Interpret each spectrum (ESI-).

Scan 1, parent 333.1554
59.0139 [100.00] [C2H3O2-]  59.0172 [15.65]  73.0296 [19.91] [C3H5O2-]  87.0091 [45.02] [C3H3O3-]  113.0608 [21.88] [C6H9O2-]  143.0721 [17.60] [C7H11O3-]  165.9789 [18.04]  273.1331 [23.96]  333.1505 [20.28]
Ion formula C15H25O8-; adduct and structure open. tR 15.7 min. CE 30.

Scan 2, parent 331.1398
59.0138 [100.00] [C2H3O2-]  60.0244 [7.03]  87.0090 [13.24] [C3H3O3-]  271.1192 [15.31] [C13H19O6-]
Ion formula C15H23O8-; adduct and structure open. tR 15.7 min. CE 30.

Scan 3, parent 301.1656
52.0527 [21.24]  59.0138 [100.00] [C2H3O2-]  87.0086 [26.17] [C3H3O3-]  87.0456 [37.43] [C4H7O2-]  97.0656 [26.27] [C6H9O-]  102.1295 [21.64]  121.0297 [31.96] [C7H5O2-]  129.1457 [25.17]  301.1674 [41.99] [precursor]
Ion formula C15H25O6-; adduct and structure open. tR 15.7 min. CE 30.

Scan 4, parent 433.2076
59.0139 [100.00] [C2H3O2-]  73.0299 [18.37] [C3H5O2-]  127.0084 [16.22]  143.0711 [23.62] [C7H11O3-]  244.9767 [25.93]  356.0500 [18.60]
Ion formula C20H33O10-; adduct and structure open. This ion alone may not settle the call. tR 15.7 min. CE 30.

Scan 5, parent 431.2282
59.0138 [100.00] [C2H3O2-]  59.9201 [16.41]  80.9380 [20.10]  87.0089 [18.51] [C3H3O3-]  99.0457 [21.26] [C5H7O2-]  113.0610 [18.48] [C6H9O2-]  143.0720 [19.75] [C7H11O3-]  250.2076 [18.53]
Ion formula C21H35O9-; adduct and structure open. tR 15.7 min. CE 30.

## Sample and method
Source: Caenorhabditis elegans
Mass spectrometer: Thermo Orbitrap ID-X Tribrid
Study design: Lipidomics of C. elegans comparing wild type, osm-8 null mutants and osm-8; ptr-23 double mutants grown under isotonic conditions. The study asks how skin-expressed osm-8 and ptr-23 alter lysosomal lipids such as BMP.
Time: day 1 adult
Genotype: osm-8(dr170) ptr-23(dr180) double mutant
Medium: NGM plates with OP50, 51 mM NaCl
Method: negative mode lipidomics, C18
Material: whole worms (day 1 adults)
Title: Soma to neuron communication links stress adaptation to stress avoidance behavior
